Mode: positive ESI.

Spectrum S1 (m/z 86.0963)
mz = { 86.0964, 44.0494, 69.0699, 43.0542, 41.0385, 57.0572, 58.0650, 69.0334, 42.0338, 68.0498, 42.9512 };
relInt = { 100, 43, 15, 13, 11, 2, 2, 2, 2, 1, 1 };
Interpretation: Composition C5H12N+; not identified further. Possibly formed in the source. Observed at 19.1 min. Energy setting: 50.
Peak assignments: 41.0385: C3H5+; 43.0542: C3H7+; 44.0494: C2H6N+; 58.0650: C3H8N+; 69.0699: C5H9+; 86.0964: C5H12N+ precursor

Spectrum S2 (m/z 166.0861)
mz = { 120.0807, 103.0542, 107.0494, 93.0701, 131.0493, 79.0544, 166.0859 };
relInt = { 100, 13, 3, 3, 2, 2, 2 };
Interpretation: Level 2: Phenylalanine | C9H11NO2 | [M+H]+ | c1cccc(CC(N)C(=O)O)c1 Stereochemistry is not determined. Observed at 19.2 min. Energy setting: 50.
Peak assignments: 79.0544: C6H7+; 93.0701: C7H9+; 103.0542: C8H7+; 107.0494: C7H7O+; 120.0807: C8H10N+; 131.0493: C9H7O+; 166.0859: C9H12NO2+ precursor

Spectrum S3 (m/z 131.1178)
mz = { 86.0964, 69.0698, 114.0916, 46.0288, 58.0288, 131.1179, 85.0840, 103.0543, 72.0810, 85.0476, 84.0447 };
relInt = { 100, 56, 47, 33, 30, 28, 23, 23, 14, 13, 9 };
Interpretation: Likely formula C6H14N2O ([M+H]+, ion C6H15N2O+). Observed at 19.2 min. Energy setting: 50.
Candidates for C6H14N2O [M+H]+, with the chance of each: N-(5-aminopentyl)formamide, NCCCCCNC=O: 45%; not listed: 55%
Peak assignments: 46.0288: CH4NO+; 58.0288: C2H4NO+; 69.0698: C5H9+; 72.0810: C4H10N+; 86.0964: C5H12N+; 114.0916: C6H12NO+; 131.1179: C6H15N2O+ precursor

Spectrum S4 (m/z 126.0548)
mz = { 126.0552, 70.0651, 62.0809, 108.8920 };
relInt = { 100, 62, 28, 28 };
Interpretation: Composition C6H8NO2+; not identified further. Observed at 19.2 min. Energy setting: 50.
Peak assignments: 70.0651: C4H8N+; 126.0552: C6H8NO2+ precursor

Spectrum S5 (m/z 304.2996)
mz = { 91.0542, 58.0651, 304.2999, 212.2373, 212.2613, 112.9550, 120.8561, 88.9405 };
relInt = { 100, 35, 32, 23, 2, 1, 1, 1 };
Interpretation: Composition C21H38N+; not identified further. Observed at 19.2 min. Energy setting: 50.
Peak assignments: 58.0651: C3H8N+; 91.0542: C7H7+; 212.2373: C14H30N+; 304.2999: C21H38N+ precursor

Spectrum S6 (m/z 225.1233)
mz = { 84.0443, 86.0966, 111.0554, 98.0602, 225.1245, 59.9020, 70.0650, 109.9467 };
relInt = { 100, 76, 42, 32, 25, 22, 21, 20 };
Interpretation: Composition C11H17N2O3+; not identified further. Observed at 19.2 min. Energy setting: 50.
Candidates, with the chance of each: CC(C)CC1NC(=O)C2CC(=O)CN2C1=O as [M+H]+ (in silico): 4%; CC(C)CC1NC(=O)C(CCC(=O)O)NC1=O as [M+H-H2O]+: 3%; Pyroglutamylleucine, CC(C)CC(NC(=O)C1CCC(=O)N1)C(=O)O as [M+H-H2O]+: 3%; not listed: 90%
Peak assignments: 70.0650: C4H8N+; 84.0443: C4H6NO+; 86.0966: C5H12N+; 98.0602: C5H8NO+; 111.0554: C5H7N2O+; 225.1245: C11H17N2O3+ precursor

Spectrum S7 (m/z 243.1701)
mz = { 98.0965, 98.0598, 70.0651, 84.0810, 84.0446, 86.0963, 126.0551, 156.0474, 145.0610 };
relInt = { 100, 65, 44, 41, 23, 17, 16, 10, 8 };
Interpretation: Composition C12H23N2O3+; not identified further. Observed at 19.1 min. Energy setting: 50.
Peak assignments: 70.0651: C4H8N+; 84.0446: C4H6NO+; 84.0810: C5H10N+; 86.0963: C5H12N+; 98.0598: C5H8NO+; 98.0965: C6H12N+; 126.0551: C6H8NO2+; 145.0610: C5H9N2O3+

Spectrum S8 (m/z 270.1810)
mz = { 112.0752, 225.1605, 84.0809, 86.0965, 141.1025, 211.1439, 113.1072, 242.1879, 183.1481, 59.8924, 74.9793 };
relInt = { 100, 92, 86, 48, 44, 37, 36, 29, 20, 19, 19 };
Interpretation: Composition C13H24N3O3+; not identified further. Observed at 19.1 min. Energy setting: 50.
Peak assignments: 84.0809: C5H10N+; 86.0965: C5H12N+; 112.0752: C6H10NO+; 113.1072: C6H13N2+; 141.1025: C7H13N2O+; 183.1481: C10H19N2O+; 211.1439: C11H19N2O2+; 225.1605: C12H21N2O2+

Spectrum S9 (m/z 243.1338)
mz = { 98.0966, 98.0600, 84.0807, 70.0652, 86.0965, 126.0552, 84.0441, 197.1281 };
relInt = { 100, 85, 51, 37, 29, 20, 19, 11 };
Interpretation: Composition C11H19N2O4+; not identified further. Observed at 19.2 min. Energy setting: 50.
Peak assignments: 70.0652: C4H8N+; 84.0441: C4H6NO+; 84.0807: C5H10N+; 86.0965: C5H12N+; 98.0600: C5H8NO+; 98.0966: C6H12N+; 126.0552: C6H8NO2+; 197.1281: C10H17N2O2+

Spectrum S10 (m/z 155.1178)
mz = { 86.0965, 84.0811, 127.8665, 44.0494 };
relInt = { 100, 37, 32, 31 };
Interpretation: Composition C8H15N2O+; not identified further. Observed at 19.1 min. Energy setting: 50.
Peak assignments: 44.0494: C2H6N+; 84.0811: C5H10N+; 86.0965: C5H12N+

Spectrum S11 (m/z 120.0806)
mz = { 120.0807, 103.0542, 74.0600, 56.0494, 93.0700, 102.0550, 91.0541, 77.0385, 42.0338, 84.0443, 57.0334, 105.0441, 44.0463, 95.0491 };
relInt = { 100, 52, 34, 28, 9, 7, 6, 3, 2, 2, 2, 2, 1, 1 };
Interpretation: Composition C8H10N+; not identified further. Possibly formed in the source. Observed at 19.2 min. Energy setting: 50.
Peak assignments: 56.0494: C3H6N+; 77.0385: C6H5+; 91.0541: C7H7+; 93.0700: C7H9+; 103.0542: C8H7+; 120.0807: C8H10N+ precursor

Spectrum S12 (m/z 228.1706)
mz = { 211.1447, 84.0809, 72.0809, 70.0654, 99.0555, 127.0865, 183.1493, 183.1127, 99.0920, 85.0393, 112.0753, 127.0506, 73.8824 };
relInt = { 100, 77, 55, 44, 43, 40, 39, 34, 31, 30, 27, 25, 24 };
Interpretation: Composition C11H22N3O2+; not identified further. Observed at 19.2 min. Energy setting: 50.
Peak assignments: 70.0654: C4H8N+; 72.0809: C4H10N+; 84.0809: C5H10N+; 85.0393: C3H5N2O+; 99.0555: C4H7N2O+; 99.0920: C5H11N2+; 112.0753: C6H10NO+; 127.0506: C5H7N2O2+; 127.0865: C6H11N2O+; 183.1127: C9H15N2O2+; 183.1493: C10H19N2O+; 211.1447: C11H19N2O2+

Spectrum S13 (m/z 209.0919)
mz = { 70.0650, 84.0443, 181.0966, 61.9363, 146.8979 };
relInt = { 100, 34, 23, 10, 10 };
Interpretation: Composition C10H13N2O3+; not identified further. Observed at 19.1 min. Energy setting: 50.
Candidates, with the chance of each: 1,7-diazatricyclo[7.3.0.03,7]dodecane-2,6,8-trione, O=C1C2CCC(=O)N2C(=O)C2CCCN12 as [M+H]+: 21%; Cyclo(Pro-Glu), O=C(O)CCC1NC(=O)C2CCCN2C1=O as [M+H-H2O]+: 10%; PyroGlu-Pro, O=C1CCC(C(=O)N2CCCC2C(=O)O)N1 as [M+H-H2O]+: 6%; not listed: 63%
Peak assignments: 70.0650: C4H8N+; 84.0443: C4H6NO+; 181.0966: C9H13N2O2+

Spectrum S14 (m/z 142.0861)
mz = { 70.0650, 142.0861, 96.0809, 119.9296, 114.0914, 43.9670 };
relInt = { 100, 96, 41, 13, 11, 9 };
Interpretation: Composition C7H12NO2+; not identified further. Observed at 19.1 min. Energy setting: 50.
Candidates for C7H11NO2 [M+H]+, with the chance of each: CC1OC(=O)C2CCCN12: 18%; not listed: 82%
Peak assignments: 70.0650: C4H8N+; 96.0809: C6H10N+; 114.0914: C6H12NO+; 142.0861: C7H12NO2+ precursor

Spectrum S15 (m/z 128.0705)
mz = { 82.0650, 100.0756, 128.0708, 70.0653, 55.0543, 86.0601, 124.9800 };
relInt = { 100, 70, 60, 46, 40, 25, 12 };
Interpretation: Composition C6H10NO2+; not identified further. Observed at 19.2 min. Energy setting: 50.
Candidates for C6H9NO2 [M+H]+, with the chance of each: 5,6,7,7a-tetrahydro-3H-pyrrolo[1,2-c][1,3]oxazol-1-one, O=C1OCN2CCCC12: 21%; not listed: 79%
Peak assignments: 55.0543: C4H7+; 70.0653: C4H8N+; 82.0650: C5H8N+; 86.0601: C4H8NO+; 100.0756: C5H10NO+; 128.0708: C6H10NO2+ precursor

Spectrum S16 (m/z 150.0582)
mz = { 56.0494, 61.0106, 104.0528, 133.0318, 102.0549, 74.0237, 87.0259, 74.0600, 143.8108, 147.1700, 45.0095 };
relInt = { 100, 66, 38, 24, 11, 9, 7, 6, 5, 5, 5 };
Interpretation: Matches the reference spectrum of Methionine. Formula C5H11NO2S, ion [M+H]+, structure CSCCC(N)C(=O)O. Observed at 19.1 min. Energy setting: 50.
Peak assignments: 56.0494: C3H6N+; 61.0106: C2H5S+; 74.0237: C2H4NO2+; 74.0600: C3H8NO+; 87.0259: C4H7S+; 102.0549: C4H8NO2+; 104.0528: C4H10NS+; 133.0318: C5H9O2S+

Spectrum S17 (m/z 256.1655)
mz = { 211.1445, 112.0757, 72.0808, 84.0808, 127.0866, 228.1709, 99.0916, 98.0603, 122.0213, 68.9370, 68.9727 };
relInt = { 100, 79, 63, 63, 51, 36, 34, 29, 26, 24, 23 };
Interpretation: Composition C12H22N3O3+; not identified further. Class: Carboxylic acids and derivatives. Observed at 19.2 min. Energy setting: 50.
Peak assignments: 72.0808: C4H10N+; 84.0808: C5H10N+; 98.0603: C5H8NO+; 99.0916: C5H11N2+; 112.0757: C6H10NO+; 127.0866: C6H11N2O+; 211.1445: C11H19N2O2+; 228.1709: C11H22N3O2+

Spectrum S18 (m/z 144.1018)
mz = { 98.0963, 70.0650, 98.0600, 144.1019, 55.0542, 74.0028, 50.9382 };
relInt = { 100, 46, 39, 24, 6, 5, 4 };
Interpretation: Composition C7H14NO2+; not identified further. Observed at 19.2 min. Energy setting: 50.
Peak assignments: 55.0542: C4H7+; 70.0650: C4H8N+; 98.0600: C5H8NO+; 98.0963: C6H12N+; 144.1019: C7H14NO2+ precursor

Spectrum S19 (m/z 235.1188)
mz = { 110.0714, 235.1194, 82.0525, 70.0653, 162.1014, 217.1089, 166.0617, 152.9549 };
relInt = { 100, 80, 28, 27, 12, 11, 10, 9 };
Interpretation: C11H14N4O2, seen as [M+H]+. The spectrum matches Cyclo(his-pro), O=C1C(Cc2cnc[nH]2)NC(=O)C2CCCN12 (MSI level 2). Observed at 19.1 min. Energy setting: 50.
Peak assignments: 70.0653: C4H8N+; 110.0714: C5H8N3+; 166.0617: C7H8N3O2+; 217.1089: C11H13N4O+; 235.1194: C11H15N4O2+ precursor

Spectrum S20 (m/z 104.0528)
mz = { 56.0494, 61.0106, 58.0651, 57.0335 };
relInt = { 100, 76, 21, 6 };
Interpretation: Composition C4H10NS+; not identified further. Possibly formed in the source. Observed at 19.2 min. Energy setting: 50.
Peak assignments: 56.0494: C3H6N+; 58.0651: C3H8N+; 61.0106: C2H5S+

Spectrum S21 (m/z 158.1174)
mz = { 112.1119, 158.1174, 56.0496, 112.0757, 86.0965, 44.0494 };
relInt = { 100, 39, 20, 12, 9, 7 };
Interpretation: Likely formula C8H15NO2 ([M+H]+, ion C8H16NO2+). Class: Carboxylic acids and derivatives. Observed at 19.1 min. Energy setting: 50.
Peak assignments: 44.0494: C2H6N+; 56.0496: C3H6N+; 86.0965: C5H12N+; 112.0757: C6H10NO+; 112.1119: C7H14N+; 158.1174: C8H16NO2+ precursor

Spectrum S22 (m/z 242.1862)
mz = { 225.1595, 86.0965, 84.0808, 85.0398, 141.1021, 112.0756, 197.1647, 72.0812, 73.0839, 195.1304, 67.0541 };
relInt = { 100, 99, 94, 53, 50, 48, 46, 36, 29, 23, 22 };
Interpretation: Composition C12H24N3O2+; not identified further. Observed at 19.2 min. Energy setting: 50.
Peak assignments: 67.0541: C5H7+; 72.0812: C4H10N+; 84.0808: C5H10N+; 85.0398: C3H5N2O+; 86.0965: C5H12N+; 112.0756: C6H10NO+; 141.1021: C7H13N2O+; 197.1647: C11H21N2O+; 225.1595: C12H21N2O2+

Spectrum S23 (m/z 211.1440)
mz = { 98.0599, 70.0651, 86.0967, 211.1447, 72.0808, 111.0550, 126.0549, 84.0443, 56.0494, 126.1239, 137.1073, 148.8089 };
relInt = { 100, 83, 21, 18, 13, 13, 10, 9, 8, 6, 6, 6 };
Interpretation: Composition C11H19N2O2+; not identified further. Observed at 19.2 min. Energy setting: 50.
Peak assignments: 56.0494: C3H6N+; 70.0651: C4H8N+; 72.0808: C4H10N+; 84.0443: C4H6NO+; 86.0967: C5H12N+; 98.0599: C5H8NO+; 111.0550: C5H7N2O+; 126.0549: C6H8NO2+; 137.1073: C8H13N2+; 211.1447: C11H19N2O2+ precursor

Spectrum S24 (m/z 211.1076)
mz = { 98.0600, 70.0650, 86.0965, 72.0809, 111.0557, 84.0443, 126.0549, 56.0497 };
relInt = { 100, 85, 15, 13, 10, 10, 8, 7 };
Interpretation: Composition C10H15N2O3+; not identified further. Observed at 19.2 min. Energy setting: 50.
Candidates for C10H14N2O3 [M+H]+, with the chance of each: Cyclic-Pro-hyp, O=C1C2CC(O)CN2C(=O)C2CCCN12: 10%; not listed: 90%
Peak assignments: 56.0497: C3H6N+; 70.0650: C4H8N+; 72.0809: C4H10N+; 84.0443: C4H6NO+; 86.0965: C5H12N+; 98.0600: C5H8NO+; 111.0557: C5H7N2O+; 126.0549: C6H8NO2+

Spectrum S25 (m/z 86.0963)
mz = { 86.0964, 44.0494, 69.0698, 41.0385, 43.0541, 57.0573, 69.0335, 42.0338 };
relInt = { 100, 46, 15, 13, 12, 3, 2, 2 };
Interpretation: Composition C5H12N+; not identified further. Possibly formed in the source. Observed at 19.2 min. Energy setting: 50.
Peak assignments: 41.0385: C3H5+; 42.0338: C2H4N+; 43.0541: C3H7+; 44.0494: C2H6N+; 69.0698: C5H9+; 86.0964: C5H12N+ precursor

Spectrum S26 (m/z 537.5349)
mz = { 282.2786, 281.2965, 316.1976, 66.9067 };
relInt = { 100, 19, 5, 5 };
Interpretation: Composition C34H69N2O2+; not identified further. Observed at 19.2 min. Energy setting: 50.
Candidates for C34H68N2O2 [M+H]+, with the chance of each: N-[2-(hexadecanoylamino)ethyl]hexadecanamide, CCCCCCCCCCCCCCCC(=O)NCCNC(=O)CCCCCCCCCCCCCCC: 11%; 2-hexyl-N-[2-(2-hexyldecanoylamino)ethyl]decanamide, CCCCCCCCC(CCCCCC)C(=O)NCCNC(=O)C(CCCCCC)CCCCCCCC: 3%; not listed: 86%
Peak assignments: 282.2786: C18H36NO+

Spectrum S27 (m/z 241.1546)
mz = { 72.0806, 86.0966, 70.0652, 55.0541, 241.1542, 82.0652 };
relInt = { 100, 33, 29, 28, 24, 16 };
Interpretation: Composition C12H21N2O3+; not identified further. Observed at 19.2 min. Energy setting: 50.
Peak assignments: 55.0541: C4H7+; 70.0652: C4H8N+; 72.0806: C4H10N+; 82.0652: C5H8N+; 86.0966: C5H12N+; 241.1542: C12H21N2O3+ precursor

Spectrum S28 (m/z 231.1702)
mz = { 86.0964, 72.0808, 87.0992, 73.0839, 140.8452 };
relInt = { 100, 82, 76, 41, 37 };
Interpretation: Composition C11H23N2O3+; not identified further. Observed at 19.2 min. Energy setting: 50.
Peak assignments: 72.0808: C4H10N+; 86.0964: C5H12N+

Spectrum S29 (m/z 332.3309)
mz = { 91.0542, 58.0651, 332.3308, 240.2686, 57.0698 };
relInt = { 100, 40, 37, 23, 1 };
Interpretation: Benzyl-dimethyl-tetradecylammonium, CCCCCCCCCCCCCC[N+](C)(C)Cc1ccccc1 or a close isomer (C23H42N, [M]+). Observed at 19.2 min. Energy setting: 50.
Candidates for C23H42N [M]+, with the chance of each: Benzyl-dimethyl-tetradecylammonium, CCCCCCCCCCCCCC[N+](C)(C)Cc1ccccc1: 96%; not listed: 4%
Peak assignments: 58.0651: C3H8N+; 91.0542: C7H7+; 240.2686: C16H34N+; 332.3308: C23H42N+ precursor

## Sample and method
MS platform: Thermo Orbitrap Exploris 240
Run type: blank
This injection: material: Bacterial cells
Study: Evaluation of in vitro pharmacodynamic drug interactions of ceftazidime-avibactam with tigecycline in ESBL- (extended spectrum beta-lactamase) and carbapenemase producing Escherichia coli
